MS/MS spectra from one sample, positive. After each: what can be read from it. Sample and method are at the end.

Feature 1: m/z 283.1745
73.029 6
84.960 3
87.044 6 C4H7O2+
89.060 100 C4H9O2+ (piece *CCOCCO)
133.086 38
177.112 8 C8H17O4+ (piece *CCOCCOCCOCCO)
239.149 11 C10H23O6+ (C2H4O lost)
283.174 4 C12H27O7+ precursor
Interpretation: [M+H]+, C12H26O7, O(CCOCCO)CCOCCOCCOCCO, Hexaethylene glycol [level 2]. Belongs to Organic oxygen compounds > Organooxygen compounds. Retention 0.1 min.

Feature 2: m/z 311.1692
73.029 81 C3H5O2+
89.060 100 C4H9O2+
116.878 2
133.086 55
156.077 4
177.112 5 C8H17O4+
181.955 3
195.122 2
239.148 4 C10H23O6+ (C3H4O2 lost)
270.917 3
283.173 9
288.926 3
Interpretation: Likely formula C13H26O8 ([M+H]+, ion C13H27O8+). Class: Carboxylic acids and derivatives. Confidence 0.98. Retention 0.1 min.
Structure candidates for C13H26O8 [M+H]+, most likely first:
  O=COCCOCCOCCOCCOCCOCCO (0.58)
  O=C(O)CCOCCOCCOCCOCCOCCO (0.03)
  none of these (0.39)

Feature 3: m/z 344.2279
87.044 6 C4H7O2+
89.060 100 C4H9O2+ (piece *CCOCCO)
133.086 63
177.112 16 C8H17O4+ (piece *CCOCCOCCOCCO)
232.928 3
327.201 30 C14H31O8+ (NH3 lost)
Interpretation: Best structure, with high confidence: heptaethylene glycol, OCCOCCOCCOCCOCCOCCOCCO (C14H30O8, [M+NH4]+). Class: Organooxygen compounds. Confidence 0.96. Retention 0.1 min.
Structure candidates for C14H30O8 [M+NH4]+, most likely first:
  heptaethylene glycol, OCCOCCOCCOCCOCCOCCOCCO (0.96)
  none of these (0.04)

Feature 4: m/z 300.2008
87.044 3
89.060 100 C4H9O2+ (piece *CCOCCO)
133.086 55
177.112 18
239.149 3
283.175 42 C12H27O7+ (NH3 lost)
Interpretation: Best structure, with high confidence: Hexaethylene glycol, OCCOCCOCCOCCOCCOCCO (C12H26O7, [M+NH4]+). Confidence 0.95. Retention 0.1 min.
Structure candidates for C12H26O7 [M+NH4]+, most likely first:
  Hexaethylene glycol, OCCOCCOCCOCCOCCOCCO (0.95)
  none of these (0.05)

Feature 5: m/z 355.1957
73.029 78 C3H5O2+
89.060 100 C4H9O2+
123.124 4
133.086 54
177.112 12 C8H17O4+
178.000 4
191.066 3
195.122 3
239.916 3
311.228 3
Interpretation: Likely formula C15H30O9 ([M+H]+, ion C15H31O9+). Class: Carboxylic acids and derivatives. Confidence 0.98. Retention 0.1 min.
Structure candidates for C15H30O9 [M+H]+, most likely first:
  O=COCCOCCOCCOCCOCCOCCOCCO (in silico) (0.22)
  none of these (0.78)

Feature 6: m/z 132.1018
69.070 4 C5H9+ (CH5NO2 lost)
72.937 20
86.096 100 C5H12N+ (CH2O2 lost)
87.100 4
88.004 3
90.903 5
90.948 10
97.009 2
99.003 4
113.964 15
122.019 8
132.102 2 C6H14NO2+ precursor
Interpretation: Likely formula C6H13NO2 ([M+H]+, ion C6H14NO2+). Class: Carboxylic acids and derivatives. Confidence 0.99. Retention 0.1 min.
Structure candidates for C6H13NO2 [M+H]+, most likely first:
  Leucine, CC(C)CC(N)C(=O)O (0.17)
  Isoleucine, CCC(C)C(N)C(=O)O (0.12)
  Norleucine, CCCCC(N)C(=O)O (0.05)
  none of these (0.66)

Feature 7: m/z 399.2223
57.070 7 C4H9+
71.086 11 C5H11+
73.029 98 C3H5O2+
85.102 9 C6H13+
87.044 7 C4H7O2+
89.060 100 C4H9O2+
101.060 11 C5H9O2+
102.093 5
111.044 9 C6H7O2+
129.055 10 C6H9O3+
133.086 65
147.065 7 C6H11O4+
177.112 7 C8H17O4+
205.108 6 C9H17O5+
230.105 5
296.056 5
371.229 5 C16H35O9+ (CO lost)
Interpretation: Likely formula C17H34O10 ([M+H]+, ion C17H35O10+). Confidence 0.92. Retention 0.1 min.
Structure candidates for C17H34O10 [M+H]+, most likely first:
  O=COCCOCCOCCOCCOCCOCCOCCOCCO (in silico) (0.17)
  O=C(O)CCOCCOCCOCCOCCOCCOCCOCCO (0.15)
  none of these (0.68)

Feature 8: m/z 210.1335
56.965 6
70.066 7
73.029 6 C3H5O2+
80.948 75
84.959 45
86.096 13
87.044 100 C4H7O2+
89.060 6 C4H9O2+
103.039 8 C4H7O3+
149.060 9
150.066 10
151.039 9
168.077 16
175.097 37 C8H15O4+ (H2O + NH3 lost)
186.966 7
201.007 8
Interpretation: Likely formula C8H16O5 ([M+NH4]+, ion C8H20NO5+). Confidence 0.95. Retention 0.2 min.
Structure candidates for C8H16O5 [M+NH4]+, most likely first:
  2-[2-[2-(2-hydroxyethoxy)ethoxy]ethoxy]acetaldehyde, O=CCOCCOCCOCCO (0.09)
  2-(2-hydroxyethoxy)ethyl 4-hydroxybutanoate, O=C(CCCO)OCCOCCO (0.09)
  none of these (0.82)

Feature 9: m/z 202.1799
62.060 16 C2H8NO+
85.065 3 C5H9O+
95.060 1
102.091 48 C5H12NO+
123.117 2 C9H15+ (C2H9NO2 lost)
146.117 2 C7H16NO2+ (C4H8 lost)
202.180 100 C11H24NO2+ precursor
Interpretation: Neutral formula C11H23NO2 ([M+H]+); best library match 4-Hydroxy-1-(2-hydroxyethyl)-2,2,6,6-tetramethylpiperidine, SMILES CC1(C)CC(O)CC(C)(C)N1CCO. Retention 0.4 min.

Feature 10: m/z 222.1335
56.050 5 C3H6N+
58.066 2
84.044 2
100.076 16 C5H10NO+
102.055 2
104.071 3
116.071 100 C5H10NO2+
118.086 2
146.081 2
162.112 35 C7H16NO3+ (C2H4O2 lost)
174.112 4 C8H16NO3+ (CH4O2 lost)
186.112 2
204.123 3
222.134 43 C9H20NO5+ precursor
Interpretation: Best ion formula, uncertain: C9H20NO5+. Confidence 0.90. Retention 0.4 min.

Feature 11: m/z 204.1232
56.049 14 C3H6N+
71.048 50 C4H7O+
73.028 14 C3H5O2+
85.027 14 C4H5O2+
96.044 19 C5H6NO+
97.028 24 C5H5O2+
104.071 35 C4H10NO2+
114.055 24 C5H8NO2+ (C4H10O2 lost)
116.963 10
126.055 17 C6H8NO2+ (C3H10O2 lost)
130.050 10 C5H8NO3+ (C4H10O lost)
134.081 53 C5H12NO3+ (C4H6O lost)
156.102 52 C8H14NO2+ (CH4O2 lost)
171.063 9
176.128 14 C8H18NO3+ (CO lost)
179.000 16
186.112 100 C9H16NO3+ (H2O lost)
204.123 35 C9H18NO4+ precursor
Interpretation: Best ion formula, uncertain: C9H18NO4+. Confidence 0.68. Retention 0.4 min.

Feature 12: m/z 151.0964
71.049 4
73.029 9 C3H5O2+ (C3H10O2 lost)
86.060 3
89.060 100 C4H9O2+ (C2H6O2 lost)
90.063 3
100.024 6
105.003 4
107.070 4
108.044 2
115.075 14 C6H11O2+ (2 H2O lost)
116.079 2
118.035 2
128.019 15
132.066 2
133.086 3
140.023 3
146.030 3
Interpretation: Likely formula C6H14O4 ([M+H]+, ion C6H15O4+). Confidence 0.93. Retention 0.6 min.
Structure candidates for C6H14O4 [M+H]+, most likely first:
  Triethylene glycol, OCCOCCOCCO (0.54)
  none of these (0.46)

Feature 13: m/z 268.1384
73.029 21 C3H5O2+
74.097 100
87.044 49 C4H7O2+
89.060 49 C4H9O2+
99.044 10 C5H7O2+
103.039 37 C4H7O3+
107.070 8 C4H11O3+
115.039 8 C5H7O3+
131.070 12 C6H11O3+
133.086 47
143.034 11 C6H7O4+
145.049 7 C6H9O4+
147.065 6 C6H11O4+
161.045 10
187.096 5 C9H15O4+ (CH7NO3 lost)
195.122 7 C8H19O5+ (C2H3NO2 lost)
203.091 5 C9H15O5+ (CH7NO2 lost)
233.102 6 C10H17O6+ (H2O + NH3 lost)
Interpretation: The ion is C10H22NO7+. Confidence 1.00. Retention 0.6 min.

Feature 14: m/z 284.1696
60.081 4
73.029 10 C3H5O2+
87.044 28 C4H7O2+
89.060 100 C4H9O2+
90.063 6
99.044 6 C5H7O2+
103.039 27 C4H7O3+
107.070 5 C4H11O3+
115.039 4 C5H7O3+
119.070 6 C5H11O3+
122.081 6
131.070 7 C6H11O3+
133.086 47
147.065 8 C6H11O4+
177.112 6 C8H17O4+
203.092 4 C9H15O5+ (C2H11NO2 lost)
239.149 19 C10H23O6+ (CH3NO lost)
249.097 11
Interpretation: Likely formula C11H22O7 ([M+NH4]+, ion C11H26NO7+). Class: Carboxylic acids and derivatives. Confidence 0.95. Retention 0.7 min.

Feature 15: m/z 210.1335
87.044 40 C4H7O2+
89.060 39 C4H9O2+
107.070 100 C4H11O3+
117.055 3
175.097 13 C8H15O4+ (H2O + NH3 lost)
Interpretation: The ion is C8H20NO5+. Confidence 1.00. Retention 0.7 min.

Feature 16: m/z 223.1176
55.018 4 C3H3O+
73.029 18 C3H5O2+
87.044 4 C4H7O2+
89.060 20 C4H9O2+
99.044 60 C5H7O2+
103.039 2
107.070 6 C4H11O3+
117.055 100 C5H9O3+
118.058 2
133.086 5
151.096 5 C6H15O4+ (C3H4O2 lost)
161.081 5 C7H13O4+ (C2H6O2 lost)
Interpretation: Likely formula C9H18O6 ([M+H]+, ion C9H19O6+). Confidence 0.98. Retention 0.7 min.
Structure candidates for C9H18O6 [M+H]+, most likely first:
  2-[2-(2-hydroxyethoxy)ethoxy]ethyl 2-hydroxypropanoate, CC(O)C(=O)OCCOCCOCCO (0.21)
  O=C(CCO)OCCOCCOCCO (in silico) (0.12)
  none of these (0.67)

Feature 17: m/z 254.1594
59.050 3
73.029 7 C3H5O2+
87.044 100 C4H7O2+
89.060 12 C4H9O2+
99.044 16 C5H7O2+
103.039 11 C4H7O3+
107.070 3
117.055 26 C5H9O3+
129.054 2
131.034 9 C5H7O4+
131.070 15 C6H11O3+
133.086 10
219.087 12
219.122 9 C10H19O5+ (H2O + NH3 lost)
237.133 2
Interpretation: Likely formula C10H20O6 ([M+NH4]+, ion C10H24NO6+). Confidence 0.96. Retention 0.7 min.
Structure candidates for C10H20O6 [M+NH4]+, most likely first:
  1,4,7,10,13-pentaoxacyclopentadecan-2-ol, OC1COCCOCCOCCOCCO1 (0.05)
  methyl 3-[2-[2-(2-hydroxyethoxy)ethoxy]ethoxy]propanoate, COC(=O)CCOCCOCCOCCO (0.03)
  2-[2-[2-(2-hydroxyethoxy)ethoxy]ethoxy]ethyl acetate, CC(=O)OCCOCCOCCOCCO (in silico) (0.03)
  none of these (0.89)

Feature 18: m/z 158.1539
55.935 16
67.055 9 C5H7+ (C4H13NO lost)
71.049 5 C4H7O+ (C5H13N lost)
83.086 8 C6H11+ (C3H9NO lost)
97.008 9
99.080 5 C6H11O+ (C3H9N lost)
106.992 11
109.101 25 C8H13+ (CH7NO lost)
125.003 26
127.112 100 C8H15O+ (CH5N lost)
128.071 5
128.115 5
128.951 18
135.945 8
140.107 32
146.961 12
153.956 6
158.154 56 C9H20NO+ precursor
Interpretation: The ion is C9H20NO+. Confidence 0.94. Retention 0.8 min.

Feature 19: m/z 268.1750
73.029 6 C3H5O2+
87.044 2
89.060 6 C4H9O2+
99.044 100 C5H7O2+
100.047 2
103.039 3
117.055 7 C5H9O3+
133.086 4
205.107 45 C9H17O5+ (C2H9NO lost)
223.118 28 C9H19O6+ (C2H7N lost)
268.175 2 C11H26NO6+ precursor
Interpretation: The ion is C11H26NO6+. Confidence 0.99. Retention 0.9 min.

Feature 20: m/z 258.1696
58.066 91 C3H8N+
81.070 9 C6H9+
84.081 6 C5H10N+
97.028 15 C5H5O2+
123.117 31 C9H15+
140.143 5 C9H18N+
258.170 100 C13H24NO4+ precursor
Interpretation: Likely formula C13H23NO4 ([M+H]+, ion C13H24NO4+). Confidence 0.99. Retention 0.9 min.
Structure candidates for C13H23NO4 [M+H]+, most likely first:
  4-oxo-4-(2,2,6,6-tetramethylpiperidin-4-yl)oxybutanoic acid, CC1(C)CC(OC(=O)CCC(=O)O)CC(C)(C)N1 (0.39)
  COC(=O)CC(=O)OC1CC(C)(C)NC(C)(C)C1 (0.07)
  none of these (0.54)

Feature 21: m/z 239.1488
89.060 100 C4H9O2+
99.044 22 C5H7O2+
133.086 36
151.096 2
177.112 3
195.123 2
205.107 5 C9H17O5+ (CH6O lost)
239.149 6 C10H23O6+ precursor
Interpretation: The ion is C10H23O6+. Class: Organooxygen compounds. May be an in-source fragment. Confidence 1.00. Retention 0.9 min.

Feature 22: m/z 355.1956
69.034 4
73.029 94 C3H5O2+
85.028 14 C4H5O2+
87.044 6 C4H7O2+
89.060 100 C4H9O2+
99.044 3
100.076 4
117.054 4 C5H9O3+
127.039 13 C6H7O3+
133.086 53
143.020 4
146.081 4
162.112 11
177.113 5 C8H17O4+
184.050 4
192.056 4
235.014 5
245.050 4
Interpretation: Likely formula C15H30O9 ([M+H]+, ion C15H31O9+). Class: Carboxylic acids and derivatives. Confidence 0.95. Retention 1.1 min.
Structure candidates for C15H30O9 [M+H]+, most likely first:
  O=COCCOCCOCCOCCOCCOCCOCCO (in silico) (0.22)
  none of these (0.78)

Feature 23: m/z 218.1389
56.050 2
57.034 4
59.050 4 C3H7O+
73.029 2
87.044 52 C4H7O2+
96.081 3
104.071 4 C4H10NO2+
114.091 22 C6H12NO+
126.091 12 C7H12NO+ (C3H8O3 lost)
126.127 2
132.066 100 C5H10NO3+ (C5H10O lost)
133.069 3
144.138 3
172.943 10
190.953 10
195.959 2
200.128 6 C10H18NO3+ (H2O lost)
218.139 45 C10H20NO4+ precursor
Interpretation: The ion is C10H20NO4+. Confidence 0.99. Retention 1.2 min.

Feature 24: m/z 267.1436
55.018 4
73.029 22 C3H5O2+
89.060 26 C4H9O2+
99.044 100 C5H7O2+
100.047 2
107.070 3
117.055 67 C5H9O3+
133.086 11
143.070 3
151.097 9 C6H15O4+
161.081 25 C7H13O4+
195.123 3
223.118 2
Interpretation: The ion is C11H23O7+. Confidence 1.00. Retention 1.4 min.

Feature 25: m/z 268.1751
57.034 5 C3H5O+
73.029 12 C3H5O2+
87.044 6 C4H7O2+
89.060 28 C4H9O2+
99.044 30 C5H7O2+
100.047 3
101.060 100 C5H9O2+
103.039 6 C4H7O3+
103.075 4 C5H11O2+
115.075 5 C6H11O2+
117.055 12 C5H9O3+
127.076 3
133.086 11
145.086 16 C7H13O3+
151.097 5 C6H15O4+
161.081 9
233.138 7 C11H21O5+ (H2O + NH3 lost)
251.151 4
Interpretation: Likely formula C11H22O6 ([M+NH4]+, ion C11H26NO6+). Confidence 0.96. Retention 1.4 min.

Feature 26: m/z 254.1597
59.050 4
87.044 100 C4H7O2+
89.060 12 C4H9O2+
115.075 5 C6H11O2+
117.055 8 C5H9O3+
131.070 6 C6H11O3+
133.086 2
151.097 10 C6H15O4+
175.097 91 C8H15O4+ (C2H9NO2 lost)
176.100 4
193.107 7 C8H17O5+ (C2H7NO lost)
Interpretation: The ion is C10H24NO6+. Confidence 0.99. Retention 1.4 min.

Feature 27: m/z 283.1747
73.029 5
87.044 2 C4H7O2+
89.060 100 C4H9O2+
99.044 33
117.055 5
133.086 40
161.081 4
177.112 7 C8H17O4+
249.133 3
283.174 5 C12H27O7+ precursor
Interpretation: Formula C12H26O7, ion [M+H]+. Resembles Hexaethylene glycol (C(CO)OCCOCCOCCOCCOCCO) but not peak for peak; possibly an isomer. Retention 1.5 min.

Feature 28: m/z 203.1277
59.050 5 C3H7O+
60.045 4
62.060 15
71.049 5 C4H7O+
73.029 8 C3H5O2+
85.065 4
87.044 100 C4H7O2+
89.060 56 C4H9O2+
96.044 3
97.028 5 C5H5O2+
97.065 4 C6H9O+
99.044 10 C5H7O2+
114.055 5
115.075 25 C6H11O2+ (C4H8O2 lost)
123.117 3
131.070 11 C6H11O3+ (C4H8O lost)
133.086 24
139.076 4 C8H11O2+ (C2H8O2 lost)
Interpretation: The ion is C10H19O4+. May be an in-source fragment. Confidence 0.98. Retention 1.5 min.

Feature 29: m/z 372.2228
73.029 26 C3H5O2+
87.044 42 C4H7O2+
89.060 100 C4H9O2+
99.044 62 C5H7O2+
103.039 30 C4H7O3+
115.039 17 C5H7O3+
117.055 14 C5H9O3+
122.081 15
129.055 10 C6H9O3+
133.086 60
143.034 28 C6H7O4+
161.045 30 C6H9O5+
163.097 10 C7H15O4+
177.113 12 C8H17O4+
195.123 15 C8H19O5+
239.149 12 C10H23O6+
277.127 13 C12H21O7+ (C3H13NO2 lost)
291.144 33 C13H23O7+ (C2H11NO2 lost)
Interpretation: The ion is C15H34NO9+. Class: Carboxylic acids and derivatives. Confidence 0.91. Retention 1.6 min.

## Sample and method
Source given for the study: environmental samples
MS platform: Q Exactive
Preparation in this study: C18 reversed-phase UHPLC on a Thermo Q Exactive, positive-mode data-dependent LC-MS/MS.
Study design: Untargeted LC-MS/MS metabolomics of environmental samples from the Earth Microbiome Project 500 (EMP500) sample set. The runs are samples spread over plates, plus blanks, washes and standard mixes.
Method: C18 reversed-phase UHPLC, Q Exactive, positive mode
Project: EMP 500 Metabolomics
